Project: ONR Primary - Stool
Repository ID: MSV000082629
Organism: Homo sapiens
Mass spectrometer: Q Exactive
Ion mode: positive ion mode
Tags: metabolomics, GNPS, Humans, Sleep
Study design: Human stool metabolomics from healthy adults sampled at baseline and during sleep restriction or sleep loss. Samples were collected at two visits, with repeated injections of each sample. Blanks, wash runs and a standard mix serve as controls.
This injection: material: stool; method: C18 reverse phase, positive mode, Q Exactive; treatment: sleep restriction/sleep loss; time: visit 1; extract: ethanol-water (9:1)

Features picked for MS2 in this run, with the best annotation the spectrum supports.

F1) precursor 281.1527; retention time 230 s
• 211.0751 — 1000 [C14H11O2+ (C5H10 lost)]
• 281.1525 — 644 [precursor]
• 197.0596 — 265 [C13H9O2+ (C6H12 lost)]
• 225.0911 — 186 [C15H13O2+ (C4H8 lost)]
• 212.0787 — 94
• 107.0490 — 83 [C7H7O+ (C12H14O lost)]
• 199.0750 — 54 [C13H11O2+ (C6H10 lost)]
• 239.1056 — 53 [C16H15O2+ (C3H6 lost)]
• 133.0648 — 48 [C9H9O+ (C10H12O lost)]
• 213.0901 — 48 [C14H13O2+ (C5H8 lost)]
• 147.0799 — 47 [C10H11O+ (C9H10O lost)]
• 183.0799 — 44 [C13H11O+ (C6H10O lost)]
• 263.2106 — 27
• 187.1115 — 24
• 207.0799 — 23
What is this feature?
Composition C19H21O2+; not identified further.

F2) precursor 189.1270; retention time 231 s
• 189.1271 — 1000 [precursor]
• 147.0806 — 269 [C10H11O+ (C3H6 lost)]
• 119.0853 — 217 [C9H11+ (C4H6O lost)]
• 133.0647 — 138 [C9H9O+ (C4H8 lost)]
• 145.1009 — 125 [C11H13+ (C2H4O lost)]
• 171.1169 — 79 [C13H15+ (H2O lost)]
• 133.1013 — 78 [C10H13+ (C3H4O lost)]
• 147.1165 — 77 [C11H15+ (C2H2O lost)]
• 161.0960 — 75 [C11H13O+ (C2H4 lost)]
• 143.0852 — 74 [C11H11+ (C2H6O lost)]
• 105.0697 — 66 [C8H9+ (C5H8O lost)]
• 107.0491 — 60 [C7H7O+ (C6H10 lost)]
• 125.0961 — 58 [C8H13O+ (C5H4 lost)]
• 131.0856 — 51 [C10H11+ (C3H6O lost)]
• 97.1012 — 49 [C7H13+ (C6H4O lost)]
• 91.0542 — 48 [C7H7+ (C6H10O lost)]
• 107.0854 — 44 [C8H11+ (C5H6O lost)]
• 117.0702 — 38 [C9H9+ (C4H8O lost)]
What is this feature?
Composition C13H17O+; not identified further.

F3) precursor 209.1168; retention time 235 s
• 125.0597 — 1000 [C7H9O2+ (C5H8O lost)]
• 123.0802 — 489 [C8H11O+ (C4H6O2 lost)]
• 209.1165 — 489 [precursor]
• 69.0338 — 488 [C4H5O+ (C8H12O2 lost)]
• 95.0854 — 456 [C7H11+ (C5H6O3 lost)]
• 165.0386 — 380
• 163.1119 — 368 [C11H15O+ (CH2O2 lost)]
• 121.1010 — 358 [C9H13+ (C3H4O3 lost)]
• 149.0598 — 347 [C9H9O2+ (C3H8O lost)]
• 121.0645 — 327 [C8H9O+ (C4H8O2 lost)]
• 149.0962 — 302 [C10H13O+ (C2H4O2 lost)]
• 107.0856 — 295 [C8H11+ (C4H6O3 lost)]
• 135.1164 — 278 [C10H15+ (C2H2O3 lost)]
• 151.1115 — 277 [C10H15O+ (C2H2O2 lost)]
• 93.0700 — 271 [C7H9+ (C5H8O3 lost)]
• 97.0648 — 260 [C6H9O+ (C6H8O2 lost)]
• 133.1010 — 234 [C10H13+ (C2H4O3 lost)]
• 191.1064 — 215 [C12H15O2+ (H2O lost)]
Which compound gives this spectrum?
Composition C12H17O3+; not identified further.

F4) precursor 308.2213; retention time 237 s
• 308.2214 — 1000 [precursor]
• 290.2111 — 302 [C18H28NO2+ (H2O lost)]
• 291.2185 — 25
• 262.2166 — 23 [C17H28NO+ (CH2O2 lost)]
• 179.1303 — 15
• 81.0701 — 6
What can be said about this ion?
Ion C18H30NO3+, likely [M+H]+ of C18H29NO3; structure open.
Chance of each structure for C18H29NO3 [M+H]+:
- 1-hydroxy-12-(5-hydroxy-6-methylpyridin-2-yl)dodecan-6-one, Cc1nc(CCCCCCC(=O)CCCCCO)ccc1O (0.06)
- 12-(4-hydroxyanilino)dodecanoic acid, O=C(O)CCCCCCCCCCCNc1ccc(O)cc1 (0.04)
- O=C(O)CC1(CN2CC3(CCCCC3)CC2=O)CCCCC1 (0.03)
- none of these (0.87)

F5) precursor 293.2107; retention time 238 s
• 293.2107 — 1000 [precursor]
• 149.0961 — 354 [C10H13O+ (C8H16O2 lost)]
• 107.0855 — 324 [C8H11+ (C10H18O3 lost)]
• 123.0803 — 322 [C8H11O+ (C10H18O2 lost)]
• 127.1119 — 296 [C8H15O+ (C10H14O2 lost)]
• 275.2003 — 290 [C18H27O2+ (H2O lost)]
• 151.1120 — 269 [C10H15O+ (C8H14O2 lost)]
• 95.0491 — 269 [C6H7O+ (C12H22O2 lost)]
• 93.0698 — 265 [C7H9+]
• 163.1120 — 263 [C11H15O+ (C7H14O2 lost)]
• 137.0962 — 236 [C9H13O+ (C9H16O2 lost)]
• 189.1274 — 235 [C13H17O+ (C5H12O2 lost)]
• 155.1064 — 233 [C9H15O2+ (C9H14O lost)]
• 165.1272 — 227 [C11H17O+ (C7H12O2 lost)]
• 119.0854 — 226 [C9H11+ (C9H18O3 lost)]
• 135.0801 — 214 [C9H11O+ (C9H18O2 lost)]
• 145.1012 — 200 [C11H13+ (C7H16O3 lost)]
• 125.0965 — 131 [C8H13O+ (C10H16O2 lost)]
What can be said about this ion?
Composition C18H29O3+; not identified further.

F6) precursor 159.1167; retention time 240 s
• 159.1168 — 1000 [precursor]
• 131.0854 — 322 [C10H11+ (C2H4 lost)]
• 117.0699 — 158 [C9H9+ (C3H6 lost)]
• 144.0936 — 67 [C11H12+•]
• 117.9593 — 54
• 91.0542 — 49 [C7H7+ (C5H8 lost)]
• 131.9738 — 36
• 52.9021 — 35
• 55.9348 — 33
• 137.9428 — 31
Annotation?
Composition C12H15+; not identified further.

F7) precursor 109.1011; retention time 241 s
• 67.0546 — 1000 [C5H7+ (C3H6 lost)]
• 109.1012 — 935 [precursor]
• 81.0700 — 578 [C6H9+ (C2H4 lost)]
• 87.0041 — 387
• 79.0544 — 268 [C6H7+ (C2H6 lost)]
• 53.0391 — 88 [C4H5+ (C4H8 lost)]
• 81.0335 — 85
• 55.0546 — 81 [C4H7+ (C4H6 lost)]
• 72.9374 — 65
• 107.0855 — 32
• 65.0387 — 29
• 91.0541 — 27
• 92.0575 — 26
• 94.0410 — 25
• 86.0065 — 25
• 105.0033 — 24
• 69.0702 — 23
• 90.9477 — 21
What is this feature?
Composition C8H13+; not identified further.

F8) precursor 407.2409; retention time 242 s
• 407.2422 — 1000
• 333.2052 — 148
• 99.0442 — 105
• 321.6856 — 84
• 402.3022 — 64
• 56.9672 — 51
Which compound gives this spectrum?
Unassigned.

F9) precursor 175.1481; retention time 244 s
• 175.1481 — 1000 [precursor]
• 133.1011 — 436 [C10H13+ (C3H6 lost)]
• 119.0855 — 414 [C9H11+ (C4H8 lost)]
• 105.0700 — 204 [C8H9+ (C5H10 lost)]
• 147.1166 — 138 [C11H15+ (C2H4 lost)]
• 91.0540 — 107 [C7H7+ (C6H12 lost)]
• 157.1010 — 107
• 81.0698 — 103 [C6H9+ (C7H10 lost)]
• 95.0853 — 82 [C7H11+ (C6H8 lost)]
• 131.0853 — 45 [C10H11+ (C3H8 lost)]
• 107.0856 — 34 [C8H11+ (C5H8 lost)]
• 147.0802 — 30
• 69.0701 — 30 [C5H9+ (C8H10 lost)]
• 93.0699 — 29 [C7H9+ (C6H10 lost)]
• 133.0650 — 28
• 55.0548 — 24 [C4H7+ (C9H12 lost)]
• 78.9400 — 19
Which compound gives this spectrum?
Composition C13H19+; not identified further.
Chance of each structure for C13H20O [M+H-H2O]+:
- 2,5,5-trimethyl-1,3,6,7-tetrahydronaphthalen-2-ol, CC1(O)CC=C2C(=CCCC2(C)C)C1 (0.12)
- CC1=CC2=CC(O)CC(C)(C)C2CC1 (in silico) (0.03)
- none of these (0.85)

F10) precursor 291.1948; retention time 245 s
• 291.1949 — 1000 [precursor]
• 273.1852 — 255 [C18H25O2+ (H2O lost)]
• 107.0853 — 213 [C8H11+ (C10H16O3 lost)]
• 149.0961 — 144 [C10H13O+ (C8H14O2 lost)]
• 145.1017 — 141 [C11H13+ (C7H14O3 lost)]
• 163.1117 — 130 [C11H15O+ (C7H12O2 lost)]
• 119.0855 — 124 [C9H11+ (C9H16O3 lost)]
• 131.0847 — 111 [C10H11+ (C8H16O3 lost)]
• 79.0543 — 108 [C6H7+]
• 165.0910 — 107 [C10H13O2+ (C8H14O lost)]
• 95.0854 — 104 [C7H11+ (C11H16O3 lost)]
• 93.0700 — 103 [C7H9+ (C11H18O3 lost)]
• 121.1012 — 101 [C9H13+ (C9H14O3 lost)]
• 133.1012 — 101 [C10H13+ (C8H14O3 lost)]
• 205.1221 — 100 [C13H17O2+ (C5H10O lost)]
• 147.1164 — 98 [C11H15+ (C7H12O3 lost)]
• 135.0802 — 97 [C9H11O+ (C9H16O2 lost)]
• 151.1118 — 95 [C10H15O+ (C8H12O2 lost)]
Identity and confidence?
Composition C18H27O3+; not identified further.

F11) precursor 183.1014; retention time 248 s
• 81.0336 — 1000 [C5H5O+ (C5H10O2 lost)]
• 165.0908 — 730 [C10H13O2+ (H2O lost)]
• 137.0962 — 534 [C9H13O+ (CH2O2 lost)]
• 119.0856 — 513 [C9H11+ (CH2O2 + H2O lost)]
• 125.0596 — 416 [C7H9O2+ (C3H6O lost)]
• 99.0442 — 411 [C5H7O2+ (C5H8O lost)]
• 183.1013 — 410 [precursor]
• 123.0802 — 409 [C8H11O+ (C2H4O2 lost)]
• 95.0855 — 312 [C7H11+ (C3H4O3 lost)]
• 97.0648 — 303 [C6H9O+ (C4H6O2 lost)]
• 147.0803 — 287 [C10H11O+ (2 H2O lost)]
• 93.0700 — 261 [C7H9+ (C3H6O3 lost)]
• 95.0493 — 259 [C6H7O+ (C4H8O2 lost)]
• 83.0492 — 228 [C5H7O+ (C5H8O2 lost)]
• 109.1010 — 194 [C8H13+ (C2H2O3 lost)]
• 71.0494 — 190 [C4H7O+ (C6H8O2 lost)]
• 69.0339 — 186 [C4H5O+ (C6H10O2 lost)]
• 91.0544 — 184 [C7H7+ (C3H8O3 lost)]
Best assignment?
Composition C10H15O3+; not identified further.

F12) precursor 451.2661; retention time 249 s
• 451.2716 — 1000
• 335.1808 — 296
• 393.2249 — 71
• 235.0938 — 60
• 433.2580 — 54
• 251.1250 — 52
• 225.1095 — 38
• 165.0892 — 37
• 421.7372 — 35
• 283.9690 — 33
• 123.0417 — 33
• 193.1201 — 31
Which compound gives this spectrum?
Unassigned.

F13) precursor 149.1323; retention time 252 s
• 149.1325 — 1000 [precursor]
• 93.0699 — 684 [C7H9+ (C4H8 lost)]
• 107.0856 — 531 [C8H11+ (C3H6 lost)]
• 81.0701 — 390 [C6H9+ (C5H8 lost)]
• 121.1011 — 275 [C9H13+ (C2H4 lost)]
• 79.0545 — 222 [C6H7+ (C5H10 lost)]
• 67.0545 — 151 [C5H7+ (C6H10 lost)]
• 91.0542 — 150 [C7H7+ (C4H10 lost)]
• 107.0491 — 133
• 131.0854 — 124
• 105.0336 — 92
• 69.0702 — 85 [C5H9+ (C6H8 lost)]
• 121.0648 — 82
• 95.0854 — 56 [C7H11+ (C4H6 lost)]
• 105.0700 — 29 [C8H9+ (C3H8 lost)]
• 69.0337 — 27
• 103.0544 — 27
• 121.0283 — 27
What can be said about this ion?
Composition C11H17+; not identified further.

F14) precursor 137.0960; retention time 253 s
• 137.0961 — 1000 [precursor]
• 95.0855 — 439 [C7H11+ (C2H2O lost)]
• 81.0700 — 283 [C6H9+ (C3H4O lost)]
• 67.0545 — 281 [C5H7+ (C4H6O lost)]
• 109.1013 — 194 [C8H13+ (CO lost)]
• 122.0360 — 190
• 79.0545 — 162 [C6H7+ (C3H6O lost)]
• 91.0543 — 159 [C7H7+ (C2H6O lost)]
• 109.0649 — 155 [C7H9O+ (C2H4 lost)]
• 95.0490 — 149 [C6H7O+ (C3H6 lost)]
• 93.0701 — 67 [C7H9+ (C2H4O lost)]
• 69.0339 — 61 [C4H5O+ (C5H8 lost)]
• 94.0413 — 60 [C6H6O+•]
• 119.0859 — 54 [C9H11+ (H2O lost)]
• 80.0574 — 43
• 108.0890 — 41
Which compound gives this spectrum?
Composition C9H13O+; not identified further.

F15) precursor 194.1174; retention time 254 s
• 194.1172 — 1000 [precursor]
• 135.0440 — 652 [C8H7O2+ (C3H9N lost)]
• 58.0656 — 184 [C3H8N+ (C8H8O2 lost)]
• 133.1008 — 66 [C10H13+ (CH3NO2 lost)]
• 71.9520 — 66
• 93.0697 — 56 [C7H9+ (C4H7NO2 lost)]
• 135.0798 — 48 [C9H11O+ (C2H5NO lost)]
• 136.0469 — 24
• 135.1166 — 23
• 121.1011 — 22
• 107.0850 — 22
• 107.0490 — 19
• 91.0539 — 17
• 81.0698 — 16
• 159.1164 — 15
• 131.0851 — 15
• 177.0911 — 15
• 119.0854 — 14
Best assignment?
Composition C11H16NO2+; not identified further.
Chance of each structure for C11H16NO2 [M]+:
- (4-carboxyphenyl)methyl-trimethylazanium, C[N+](C)(C)Cc1ccc(C(=O)O)cc1 (0.30)
- none of these (0.70)

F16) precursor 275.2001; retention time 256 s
• 275.2004 — 1000 [precursor]
• 159.1170 — 231 [C12H15+ (C6H12O2 lost)]
• 119.0854 — 219 [C9H11+ (C9H16O2 lost)]
• 147.1166 — 200 [C11H15+ (C7H12O2 lost)]
• 105.0699 — 191 [C8H9+ (C10H18O2 lost)]
• 133.1011 — 177 [C10H13+ (C8H14O2 lost)]
• 131.0856 — 173 [C10H11+ (C8H16O2 lost)]
• 145.1012 — 160 [C11H13+ (C7H14O2 lost)]
• 107.0853 — 148 [C8H11+ (C10H16O2 lost)]
• 257.1911 — 114
• 163.1117 — 96 [C11H15O+ (C7H12O lost)]
• 93.0700 — 86 [C7H9+ (C11H18O2 lost)]
• 81.0701 — 80 [C6H9+ (C12H18O2 lost)]
• 109.1012 — 79 [C8H13+ (C10H14O2 lost)]
• 67.0544 — 78 [C5H7+]
• 69.0702 — 75 [C5H9+]
• 189.1277 — 67 [C13H17O+ (C5H10O lost)]
• 95.0856 — 62 [C7H11+ (C11H16O2 lost)]
Which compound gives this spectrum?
Composition C18H27O2+; not identified further. Class: Fatty Acyls.

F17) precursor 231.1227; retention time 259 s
• 83.0856 — 1000 [C6H11+ (C5H8O5 lost)]
• 175.0967 — 692 [C8H15O4+ (C3H4O lost)]
• 111.0805 — 394 [C7H11O+ (C4H8O4 lost)]
• 231.1219 — 306 [precursor]
• 55.0546 — 263 [C4H7+ (C7H12O5 lost)]
• 171.1177 — 153
• 69.0702 — 149 [C5H9+ (C6H10O5 lost)]
• 157.0862 — 125 [C8H13O3+ (C3H6O2 lost)]
• 57.0339 — 117 [C3H5O+ (C8H14O4 lost)]
• 173.0961 — 108
• 147.0796 — 90 [C10H11O+ (CH8O4 lost)]
• 213.1102 — 86
• 129.0908 — 76 [C7H13O2+ (C4H6O3 lost)]
• 173.1306 — 74
• 181.1303 — 72
• 157.1004 — 69
• 94.8593 — 68
• 105.0696 — 65 [C8H9+ (C3H10O5 lost)]
Best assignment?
Composition C11H19O5+; not identified further.
Chance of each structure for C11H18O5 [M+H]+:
- 8-(oxiran-2-ylmethoxy)-8-oxooctanoic acid, O=C(O)CCCCCCC(=O)OCC1CO1 (0.24)
- O=C1CCCCCCC(=O)OC(CO)CO1 (in silico) (0.03)
- none of these (0.73)

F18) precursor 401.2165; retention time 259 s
• 83.0856 — 1000 [C6H11+]
• 125.0961 — 705 [C8H13O+]
• 97.1012 — 559 [C7H13+]
• 175.0967 — 473 [C8H15O4+]
• 111.0804 — 427 [C7H11O+]
• 189.1120 — 413 [C9H17O4+]
• 401.2200 — 406 [precursor]
• 55.0547 — 273 [C4H7+]
• 157.0860 — 195 [C8H13O3+]
• 107.0854 — 187 [C8H11+]
• 227.1278 — 171 [C12H19O4+ (C8H14O4 lost)]
• 213.1129 — 154 [C11H17O4+ (C9H16O4 lost)]
• 69.0701 — 108 [C5H9+]
• 129.0909 — 94 [C7H13O2+]
• 171.1017 — 93 [C9H15O3+]
• 383.2059 — 85 [C20H31O7+ (H2O lost)]
• 93.0699 — 79 [C7H9+]
• 67.0545 — 71 [C5H7+]
Identity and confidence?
Ion formula probably C20H33O8+.

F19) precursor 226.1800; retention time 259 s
• 226.1799 — 1000 [precursor]
• 97.1010 — 910 [C7H13+ (C6H11NO2 lost)]
• 180.1746 — 807 [C12H22N+ (CH2O2 lost)]
• 125.0961 — 716 [C8H13O+ (C5H11NO lost)]
• 81.0701 — 570 [C6H9+ (C7H15NO2 lost)]
• 83.0856 — 431 [C6H11+ (C7H13NO2 lost)]
• 107.0853 — 431 [C8H11+ (C5H13NO2 lost)]
• 67.0545 — 414 [C5H7+ (C8H17NO2 lost)]
• 95.0855 — 387 [C7H11+ (C6H13NO2 lost)]
• 55.0548 — 354 [C4H7+ (C9H17NO2 lost)]
• 109.1012 — 302 [C8H13+ (C5H11NO2 lost)]
• 69.0701 — 291 [C5H9+ (C8H15NO2 lost)]
• 121.1012 — 291 [C9H13+ (C4H11NO2 lost)]
• 93.0699 — 263 [C7H9+ (C6H15NO2 lost)]
• 163.1480 — 181 [C12H19+ (CH5NO2 lost)]
• 189.1121 — 172
• 111.0805 — 154 [C7H11O+ (C6H13NO lost)]
• 135.0800 — 142
Annotation?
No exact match. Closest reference: FA 13:1;O2 ([M+H-H2O]+ 227.1642), shifted by -0.9840 (+HN -O). Ion formula C13H24NO2+. Suggests O replaced by NH (such as acid to amide). Treat the relationship as a lead only.

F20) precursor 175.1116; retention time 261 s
• 175.1117 — 1000 [precursor]
• 133.1011 — 435 [C10H13+ (C2H2O lost)]
• 119.0855 — 351 [C9H11+ (C3H4O lost)]
• 105.0700 — 334 [C8H9+ (C4H6O lost)]
• 147.1168 — 264 [C11H15+ (CO lost)]
• 157.1011 — 189 [C12H13+ (H2O lost)]
• 91.0543 — 98 [C7H7+ (C5H8O lost)]
• 81.0703 — 97 [C6H9+ (C6H6O lost)]
• 147.0807 — 74 [C10H11O+ (C2H4 lost)]
• 131.0853 — 72 [C10H11+ (C2H4O lost)]
• 160.0880 — 55 [C11H12O+•]
• 142.0772 — 44 [C11H10+•]
• 90.9438 — 39
• 51.9022 — 36
Annotation?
Composition C12H15O+; not identified further.

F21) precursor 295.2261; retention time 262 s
• 277.2158 — 1000 [C18H29O2+ (H2O lost)]
• 295.2262 — 915 [precursor]
• 111.0804 — 633 [C7H11O+ (C11H20O2 lost)]
• 95.0855 — 537 [C7H11+]
• 81.0700 — 512 [C6H9+]
• 67.0545 — 463 [C5H7+]
• 93.0698 — 439 [C7H9+]
• 165.1273 — 353 [C11H17O+ (C7H14O2 lost)]
• 151.1117 — 339 [C10H15O+ (C8H16O2 lost)]
• 107.0855 — 339 [C8H11+ (C10H20O3 lost)]
• 109.1012 — 337 [C8H13+ (C10H18O3 lost)]
• 137.0961 — 332 [C9H13O+ (C9H18O2 lost)]
• 121.1012 — 307 [C9H13+ (C9H18O3 lost)]
• 69.0702 — 296 [C5H9+]
• 55.0183 — 293 [C3H3O+]
• 79.0544 — 292 [C6H7+]
• 83.0856 — 282 [C6H11+]
• 133.1011 — 259 [C10H13+ (C8H18O3 lost)]
What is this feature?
Composition C18H31O3+; not identified further.

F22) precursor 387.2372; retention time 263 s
• 125.0960 — 1000 [C8H13O+]
• 97.1012 — 912 [C7H13+]
• 189.1120 — 591 [C9H17O4+ (C11H18O3 lost)]
• 55.0547 — 346 [C4H7+]
• 83.0856 — 287 [C6H11+]
• 107.0854 — 273 [C8H11+]
• 387.2405 — 249 [precursor]
• 79.0544 — 200 [C6H7+]
• 67.0545 — 148 [C5H7+]
• 81.0700 — 142 [C6H9+]
• 171.1014 — 115 [C9H15O3+]
• 143.1065 — 113 [C8H15O2+]
• 227.1274 — 93 [C12H19O4+ (C8H16O3 lost)]
• 153.0908 — 90 [C9H13O2+]
• 69.0702 — 90 [C5H9+]
• 199.1325 — 61 [C11H19O3+ (C9H16O4 lost)]
• 245.1377 — 59 [C12H21O5+ (C8H14O2 lost)]
• 135.0806 — 55 [C9H11O+]
Best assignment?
Composition C20H35O7+; not identified further.

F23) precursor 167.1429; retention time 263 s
• 167.1430 — 1000 [precursor]
• 149.1324 — 719 [C11H17+ (H2O lost)]
• 83.0856 — 635 [C6H11+ (C5H8O lost)]
• 69.0701 — 476 [C5H9+ (C6H10O lost)]
• 81.0700 — 335 [C6H9+ (C5H10O lost)]
• 107.0855 — 286 [C8H11+ (C3H8O lost)]
• 93.0699 — 284 [C7H9+ (C4H10O lost)]
• 67.0545 — 203 [C5H7+ (C6H12O lost)]
• 111.0804 — 179 [C7H11O+ (C4H8 lost)]
• 121.1011 — 141 [C9H13+ (C2H6O lost)]
• 55.0547 — 137 [C4H7+ (C7H12O lost)]
• 97.0648 — 128 [C6H9O+ (C5H10 lost)]
• 79.0544 — 101 [C6H7+ (C5H12O lost)]
• 95.0856 — 90 [C7H11+ (C4H8O lost)]
• 84.9598 — 89
• 85.0648 — 83 [C5H9O+ (C6H10 lost)]
• 71.0494 — 81 [C4H7O+ (C7H12 lost)]
• 125.0963 — 52 [C8H13O+ (C3H6 lost)]
What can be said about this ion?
Composition C11H19O+; not identified further.

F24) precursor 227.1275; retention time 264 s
• 227.1275 — 1000 [precursor]
• 125.0960 — 649 [C8H13O+ (C4H6O3 lost)]
• 97.1012 — 566 [C7H13+ (C5H6O4 lost)]
• 189.1121 — 364 [C9H17O4+ (C3H2 lost)]
• 67.0545 — 214 [C5H7+ (C7H12O4 lost)]
• 107.0857 — 196 [C8H11+ (C4H8O4 lost)]
• 79.0542 — 156 [C6H7+ (C6H12O4 lost)]
• 109.1013 — 150 [C8H13+ (C4H6O4 lost)]
• 83.0858 — 150 [C6H11+ (C6H8O4 lost)]
• 55.0546 — 127 [C4H7+ (C8H12O4 lost)]
• 81.0698 — 121 [C6H9+ (C6H10O4 lost)]
• 93.0697 — 95 [C7H9+ (C5H10O4 lost)]
• 171.1014 — 75 [C9H15O3+ (C3H4O lost)]
• 69.0338 — 70 [C4H5O+ (C8H14O3 lost)]
• 135.0803 — 47 [C9H11O+ (C3H8O3 lost)]
• 69.0702 — 40 [C5H9+ (C7H10O4 lost)]
• 117.0694 — 37 [C9H9+ (C3H10O4 lost)]
• 151.1116 — 32 [C10H15O+ (C2H4O3 lost)]
Best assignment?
Composition C12H19O4+; not identified further.

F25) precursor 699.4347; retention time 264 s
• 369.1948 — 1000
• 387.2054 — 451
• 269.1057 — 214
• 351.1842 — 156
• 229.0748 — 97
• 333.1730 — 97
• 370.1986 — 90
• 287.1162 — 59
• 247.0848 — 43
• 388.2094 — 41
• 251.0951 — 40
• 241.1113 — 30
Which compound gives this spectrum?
Unassigned.

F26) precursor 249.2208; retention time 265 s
• 249.2210 — 1000 [precursor]
• 95.0854 — 411 [C7H11+ (C10H18O lost)]
• 81.0700 — 382 [C6H9+ (C11H20O lost)]
• 137.0964 — 333 [C9H13O+ (C8H16 lost)]
• 93.0699 — 278 [C7H9+ (C10H20O lost)]
• 109.1013 — 255 [C8H13+ (C9H16O lost)]
• 67.0546 — 246 [C5H7+ (C12H22O lost)]
• 107.0855 — 237 [C8H11+ (C9H18O lost)]
• 231.2108 — 175 [C17H27+ (H2O lost)]
• 133.1013 — 171 [C10H13+ (C7H16O lost)]
• 121.1008 — 164 [C9H13+ (C8H16O lost)]
• 123.0804 — 152 [C8H11O+ (C9H18 lost)]
• 119.0855 — 140 [C9H11+ (C8H18O lost)]
• 97.0648 — 134 [C6H9O+ (C11H20 lost)]
• 69.0702 — 131 [C5H9+ (C12H20O lost)]
• 147.1169 — 125 [C11H15+ (C6H14O lost)]
• 189.1639 — 104 [C14H21+ (C3H8O lost)]
• 95.0492 — 103 [C6H7O+ (C11H22 lost)]
Identity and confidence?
Composition C17H29O+; not identified further.

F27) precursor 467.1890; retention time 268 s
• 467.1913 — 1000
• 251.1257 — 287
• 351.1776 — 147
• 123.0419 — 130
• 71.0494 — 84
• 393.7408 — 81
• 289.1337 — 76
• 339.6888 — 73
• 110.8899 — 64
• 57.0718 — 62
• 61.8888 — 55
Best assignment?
Unassigned.

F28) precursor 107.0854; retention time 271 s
• 91.0543 — 1000 [C7H7+ (CH4 lost)]
• 107.0855 — 840 [precursor]
• 79.0544 — 813 [C6H7+ (C2H4 lost)]
• 105.0699 — 477
• 65.0389 — 157 [C5H5+ (C3H6 lost)]
• 67.0546 — 59 [C5H7+ (C3H4 lost)]
• 97.0075 — 58
• 95.0492 — 54
• 53.0390 — 40
• 56.9652 — 37
• 80.0577 — 29
• 101.9343 — 29
• 92.0621 — 27
Which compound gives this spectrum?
Composition C8H11+; not identified further.

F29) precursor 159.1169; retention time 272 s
• 159.1169 — 1000 [precursor]
• 131.0856 — 281 [C10H11+ (C2H4 lost)]
• 117.0701 — 166 [C9H9+ (C3H6 lost)]
• 117.9595 — 131
• 144.0935 — 123 [C11H12+•]
• 102.0915 — 48
• 91.0543 — 45 [C7H7+ (C5H8 lost)]
• 133.8375 — 33
• 105.0694 — 33 [C8H9+ (C4H6 lost)]
• 97.1045 — 31
• 128.9510 — 30
Best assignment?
Composition C12H15+; not identified further.
